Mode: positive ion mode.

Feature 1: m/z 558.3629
123.044	100 <C7H7O2+>
59.050	43 <C3H7O+>
365.305	37 <C23H41O3+>
347.294	25 <C23H39O2+>
147.044	15 <C9H7O2+>
117.091	10 <C6H13O2+>
124.047	9
142.939	8
366.309	5
348.299	5
95.085	5 <C7H11+>
69.070	4
109.101	4
81.070	4
189.055	3
57.070	3
104.107	3
57.034	3
-> Likely formula C29H48O9 ([M+NH4]+, ion C29H52NO9+). tR 5.1 min.

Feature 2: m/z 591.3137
413.266	100
183.026	25 <C6H8NaO5+>
177.054	24 <C10H9O3+>
414.269	19
201.037	8 <C6H10NaO6+>
591.312	8 <C30H48NaO10+ precursor>
140.068	7
81.070	7 <C6H9+>
70.065	6
133.101	5 <C10H13+>
215.808	5
257.053	5
131.118	4
74.943	4
86.916	4
73.890	4
53.963	4
75.872	4
-> Likely formula C30H48O10 ([M+Na]+, ion C30H48NaO10+). Likely class: Steroids and steroid derivatives. tR 4.2 min.

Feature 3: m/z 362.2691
362.267	100 <C22H36NO3+ precursor>
57.070	25 <C4H9+>
137.059	13 <C8H9O2+>
149.023	13 <C8H5O3+>
81.070	12 <C6H9+>
90.976	12
321.181	12
69.070	12 <C5H9+>
95.086	11 <C7H11+>
121.101	10 <C9H13+>
107.085	6 <C8H11+>
109.101	5 <C8H13+>
163.076	5 <C10H11O2+>
135.081	5 <C9H11O+>
83.086	5 <C6H11+>
85.065	4 <C5H9O+>
158.965	4
277.143	4
-> Ion formula C22H36NO3+; adduct and structure open. tR 5.1 min.

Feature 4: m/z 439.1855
201.054	100 <C12H9O3+>
439.186	74 <C24H27N2O6+ precursor>
256.060	64 <C14H10NO4+>
72.081	58 <C4H10N+>
323.091	52 <C19H15O5+>
422.159	40 <C24H24NO6+ (NH3 lost)>
86.096	37 <C5H12N+>
132.065	29 <C5H10NO3+>
245.149	26
298.106	23 <C17H16NO4+>
147.044	19 <C9H7O2+>
204.102	18 <C12H14NO2+>
70.065	17 <C4H8N+>
291.065	13 <C18H11O4+>
423.163	13
202.058	12
324.094	11
292.201	10
-> Ion formula probably C24H27N2O6+. tR 2.5 min.

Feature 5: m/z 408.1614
355.118	100 <C20H19O6+ (2 H2O + NH3 lost)>
313.106	58 <C18H17O5+ (C2H9NO3 lost)>
70.065	50
86.096	27
356.122	21
373.128	18 <C20H21O7+ (H2O + NH3 lost)>
72.081	15
196.133	13 <C11H18NO2+>
314.109	12
100.075	12
116.071	10
391.208	9
281.079	8 <C17H13O4+>
271.097	8 <C16H15O4+>
331.127	8
168.138	8 <C10H18NO+>
81.070	8 <C6H9+>
162.055	5 <C9H8NO2+>
-> Ion formula C20H26NO8+; adduct and structure open. tR 3.0 min.

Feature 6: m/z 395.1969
177.055	100 <C10H9O3+>
219.149	28 <C13H19N2O+>
145.028	24 <C9H5O2+>
131.049	12 <C9H7O+>
178.058	11
202.122	10 <C13H16NO+>
220.153	5
72.081	3
395.196	3 <C23H27N2O4+ precursor>
377.230	2
245.129	2 <C14H17N2O2+>
146.032	2
-> Level 3: related to the [M+H]+ ion of Diferuloyl putrescine, COc1cc(C=CC(=O)NCCCCNC(=O)C=Cc2ccc(O)c(OC)c2)ccc1O, with -CH2O2 (-46.0055 Da). Likely C23H26N2O4, observed as [M+H]+. The scaffold is a hypothesis. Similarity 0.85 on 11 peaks. tR 3.7 min.

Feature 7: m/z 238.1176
123.055	100 <C6H7N2O+>
136.076	97 <C8H10NO+>
182.081	61 <C9H12NO3+ (C2H4N2 lost)>
165.055	45 <C9H9O3+ (C2H7N3 lost)>
193.097	35 <C10H13N2O2+ (CH3NO lost)>
238.118	20 <C11H16N3O3+ precursor>
116.071	19 <C5H10NO2+>
86.096	15 <C5H12N+>
72.081	15 <C4H10N+>
146.060	14 <C9H8NO+ (C2H8N2O2 lost)>
129.102	14 <C6H13N2O+>
84.081	13 <C5H10N+>
70.065	11 <C4H8N+>
140.068	9
141.066	8 <C6H9N2O2+ (C5H7NO lost)>
140.032	7
124.059	7
60.045	6 <C2H6NO+>
-> Likely formula C11H15N3O3 ([M+H]+, ion C11H16N3O3+). Likely class: Carboxylic acids and derivatives. tR 0.4 min.
Chance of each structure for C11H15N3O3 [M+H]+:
  O=C(O)C1CCCN1C(=O)CCc1c[nH]cn1 (in silico) (0.18)
  2-[(2-aminoacetyl)amino]-3-(4-hydroxyphenyl)propanamide, NCC(=O)NC(Cc1ccc(O)cc1)C(N)=O (0.03)
  not listed (0.79)

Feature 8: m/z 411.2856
86.096	100 <C5H12N+>
70.065	81 <C4H8N+>
72.081	66 <C4H10N+>
120.081	57 <C8H10N+>
393.275	38 <C22H37N2O4+ (H2O lost)>
375.264	31 <C22H35N2O3+ (2 H2O lost)>
116.071	24 <C5H10NO2+>
411.286	20 <C22H39N2O5+ precursor>
84.081	20 <C5H10N+>
129.102	19 <C6H13N2O+>
159.091	17 <C10H11N2+>
130.065	17 <C9H8N+>
110.071	17
357.180	15
84.044	13 <C4H6NO+>
136.076	11 <C8H10NO+>
394.279	11
87.100	10
-> Ion formula probably C22H39N2O5+. tR 2.3 min.

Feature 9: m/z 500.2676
215.139	100 <C10H19N2O3+>
70.065	88 <C4H8N+>
86.096	70 <C5H12N+>
72.081	30 <C4H10N+>
116.070	12 <C5H10NO2+>
216.142	12
84.081	10 <C5H10N+>
129.102	10 <C6H13N2O+>
120.081	9 <C8H10N+>
187.107	8 <C8H15N2O3+>
110.071	6 <C5H8N3+>
214.119	6 <C9H16N3O3+>
229.154	6 <C11H21N2O3+>
84.044	5 <C4H6NO+>
136.076	5 <C8H10NO+>
186.123	5 <C8H16N3O2+>
74.060	4 <C3H8NO+>
157.097	4 <C7H13N2O2+>
-> Ion formula C22H38N5O8+; adduct and structure open. tR 2.3 min.

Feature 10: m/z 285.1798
116.070	100 <C5H10NO2+>
126.091	57 <C7H12NO+>
188.071	50
285.181	41 <C14H25N2O4+ precursor>
70.065	36 <C4H8N+>
86.096	35 <C5H12N+>
143.118	33 <C7H15N2O+>
72.081	30 <C4H10N+>
173.092	26 <C7H13N2O3+>
84.081	21 <C5H10N+>
110.071	14
239.176	13 <C13H23N2O2+ (CH2O2 lost)>
189.074	10
171.113	9 <C8H15N2O2+>
146.061	6 <C9H8NO+>
98.060	5 <C5H8NO+>
129.102	5 <C6H13N2O+>
205.097	5 <C11H13N2O2+ (C3H12O2 lost)>
-> Likely formula C14H24N2O4 ([M+H]+, ion C14H25N2O4+). tR 0.8 min.

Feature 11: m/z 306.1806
151.075	100 <C9H11O2+>
149.096	43 <C10H13O+>
191.106	20 <C12H15O2+>
306.181	12 <C16H24N3O3+ precursor>
95.086	11 <C7H11+>
163.075	8 <C10H11O2+>
81.070	8 <C6H9+>
109.101	8 <C8H13+>
177.091	7 <C11H13O2+>
59.050	7 <C3H7O+>
150.068	6
162.067	6
123.117	6 <C9H15+>
90.977	6
289.179	6
150.100	6
189.091	5 <C12H13O2+>
73.065	5 <C4H9O+>
-> Ion C16H24N3O3+; neutral C16H23N3O3, RDBE 7; structure open. tR 4.6 min.

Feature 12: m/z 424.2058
136.076	100 <C8H10NO+>
86.096	87 <C5H12N+>
249.160	58 <C14H21N2O2+>
129.102	37 <C6H13N2O+>
84.081	28 <C5H10N+>
70.065	24 <C4H8N+>
72.081	22 <C4H10N+>
120.080	12 <C8H10N+>
116.071	10 <C5H10NO2+>
110.071	9 <C5H8N3+>
389.173	8
250.161	7
393.697	7
84.044	6 <C4H6NO+>
308.166	6
137.079	6
148.060	6 <C5H10NO4+>
397.326	6
-> Likely formula C20H29N3O7 ([M+H]+, ion C20H30N3O7+). Likely class: Polypeptides. tR 1.1 min.
Chance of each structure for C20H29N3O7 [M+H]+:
  Ile-Tyr-Glu, CCC(C)C(N)C(=O)NC(Cc1ccc(O)cc1)C(=O)NC(CCC(=O)O)C(=O)O (0.43)
  Leu-Tyr-Glu, CC(C)CC(N)C(=O)NC(Cc1ccc(O)cc1)C(=O)NC(CCC(=O)O)C(=O)O (0.07)
  not listed (0.50)

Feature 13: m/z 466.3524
413.305	100 <C27H41O3+ (2 H2O + NH3 lost)>
395.293	31 <C27H39O2+ (H9NO3 lost)>
414.309	27
95.085	9 <C7H11+>
147.117	7 <C11H15+>
396.296	7
375.181	7
109.101	7 <C8H13+>
81.070	7 <C6H9+>
145.101	6 <C11H13+>
69.070	6 <C5H9+>
121.101	5 <C9H13+>
97.101	5
161.132	5 <C12H17+>
159.118	5
211.148	4
67.055	4 <C5H7+>
119.085	4 <C9H11+>
-> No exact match. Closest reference: ChenoDeoxyCholic acid, CC(CCC(=O)O)C1CCC2C3C(O)CC4CC(O)CCC4(C)C3CCC12C ([M+NH4]+ 410.3265), shifted by +56.0262 (+C3H4O). Formula C27H44O5, [M+NH4]+. The scaffold is a hypothesis. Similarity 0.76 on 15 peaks. tR 4.4 min.

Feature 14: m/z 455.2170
177.054	100 <C10H9O3+>
279.170	30 <C15H23N2O3+>
145.028	19 <C9H5O2+>
178.058	10
86.096	5 <C5H12N+>
280.173	4
70.065	4
455.220	3 <C25H31N2O6+ precursor>
116.070	2
229.155	2
-> Likely formula C25H30N2O6 ([M+H]+, ion C25H31N2O6+). Likely class: Cinnamic acids and derivatives. tR 3.4 min.
Chance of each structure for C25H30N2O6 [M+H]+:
  COc1cc(C=CC(=O)NCCCCCNC(=O)C=Cc2ccc(O)c(OC)c2)ccc1O (in silico) (0.21)
  not listed (0.79)

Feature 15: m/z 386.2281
386.229	100 <C18H32N3O6+ precursor>
110.071	43 <C5H8N3+>
340.223	23 <C17H30N3O4+ (CH2O2 lost)>
70.065	20 <C4H8N+>
156.077	19 <C6H10N3O2+>
86.097	14 <C5H12N+>
72.081	10 <C4H10N+>
217.118	9 <C9H17N2O4+>
95.060	7 <C5H7N2+>
229.154	5 <C11H21N2O3+>
341.229	5 <C17H31N3O4+•>
112.087	5 <C5H10N3+>
129.102	5 <C6H13N2O+>
116.070	4 <C5H10NO2+>
84.081	4 <C5H10N+>
143.118	3 <C7H15N2O+>
83.060	2 <C4H7N2+>
173.092	2 <C7H13N2O3+>
-> Ion formula probably C18H32N3O6+. Likely class: Carboxylic acids and derivatives. tR 1.6 min.

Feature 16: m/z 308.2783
151.096	100 <C6H15O4+>
89.060	94
85.101	67 <C6H13+>
71.086	64 <C5H11+>
57.070	45 <C4H9+>
291.253	31 <C16H35O4+ (NH3 lost)>
133.086	29
81.070	11 <C6H9+>
90.977	10
95.086	10 <C7H11+>
69.070	9 <C5H9+>
83.086	9 <C6H11+>
107.086	9 <C8H11+>
67.055	9 <C5H7+>
121.101	7 <C9H13+>
152.100	7
290.210	6
93.070	6 <C7H9+>
-> Likely formula C16H34O4 ([M+NH4]+, ion C16H38NO4+). Likely class: Organooxygen compounds. tR 5.1 min.
Chance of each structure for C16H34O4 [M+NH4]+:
  2-[2-(2-decoxyethoxy)ethoxy]ethanol, CCCCCCCCCCOCCOCCOCCO (0.49)
  2-[2-[2-(8-methylnonoxy)ethoxy]ethoxy]ethanol, CC(C)CCCCCCCOCCOCCOCCO (0.14)
  2-[2-[2-(3-methylnonoxy)ethoxy]ethoxy]ethanol, CCCCCCC(C)CCOCCOCCOCCO (0.06)
  2-[2-[2-(7-methylnonoxy)ethoxy]ethoxy]ethanol, CCC(C)CCCCCCOCCOCCOCCO (0.04)
  not listed (0.27)

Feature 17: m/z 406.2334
213.160	100 <C11H21N2O2+>
169.133	45 <C9H17N2O+>
86.096	39 <C5H12N+>
241.154	25 <C12H21N2O3+>
112.112	24 <C7H14N+>
127.086	10 <C6H11N2O+>
214.163	9
70.065	8 <C4H8N+>
126.127	7 <C8H16N+>
197.128	7 <C10H17N2O2+>
84.081	7 <C5H10N+>
100.076	6 <C5H10NO+>
361.153	6
120.081	5 <C8H10N+>
72.081	5 <C4H10N+>
84.044	5 <C4H6NO+>
101.071	5 <C4H9N2O+>
170.137	4
-> Likely formula C21H31N3O5 ([M+H]+, ion C21H32N3O5+). tR 3.0 min.

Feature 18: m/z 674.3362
86.097	100 <C5H12N+>
201.123	96 <C9H17N2O3+>
115.050	59 <C4H7N2O2+>
244.093	45
102.055	38 <C4H8NO2+>
201.087	34
229.118	34
187.071	33 <C7H11N2O4+>
70.065	30 <C4H8N+>
203.139	29 <C9H19N2O3+>
132.102	26 <C6H14NO2+>
315.130	24
343.161	20
72.081	19 <C4H10N+>
87.055	16 <C3H7N2O+>
130.049	16 <C5H8NO3+>
183.112	15 <C9H15N2O2+>
472.205	15 <C19H30N5O9+>
-> Likely formula C28H47N7O12 ([M+H]+, ion C28H48N7O12+). Likely class: Carboxylic acids and derivatives. tR 2.2 min.

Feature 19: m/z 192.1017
150.091	100 <C9H12NO+ (C2H2O lost)>
178.086	72 <C10H12NO2+ (CH2 lost)>
192.102	34 <C11H14NO2+ precursor>
151.095	11
179.090	9
117.057	5
115.054	3
105.070	3
59.050	2
133.065	2
-> Ion formula C11H14NO2+; adduct and structure open. Likely class: Pyridines and derivatives. tR 3.5 min.

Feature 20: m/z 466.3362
430.314	100 <C27H44NOS+ (2 H2O lost)>
75.027	95 <C3H7S+>
92.053	38 <C3H10NS+>
431.318	34
339.268	17 <C24H35O+>
321.259	17 <C24H33+>
215.179	17 <C16H23+>
95.085	17 <C7H11+>
81.070	16 <C6H9+>
174.095	12 <C8H16NOS+>
107.086	11 <C8H11+>
413.305	11
135.117	11 <C10H15+>
161.133	10 <C12H17+>
109.101	10 <C8H13+>
121.101	9 <C9H13+>
133.101	9 <C10H13+>
159.117	8 <C12H15+>
-> Level 3: related to the [M+H]+ ion of Met-HDCA, CSCCC(NC(=O)CCC(C)C1CCC2C3CC(O)C4CC(O)CCC4(C)C3CCC12C)C(=O)O, with -C2H2O2 (-58.0055 Da). That gives C27H47NO3S ([M+H]+). The scaffold is a hypothesis. tR 5.0 min.

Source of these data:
Organism: Mus musculus
Instrument: Q Exactive
Sample: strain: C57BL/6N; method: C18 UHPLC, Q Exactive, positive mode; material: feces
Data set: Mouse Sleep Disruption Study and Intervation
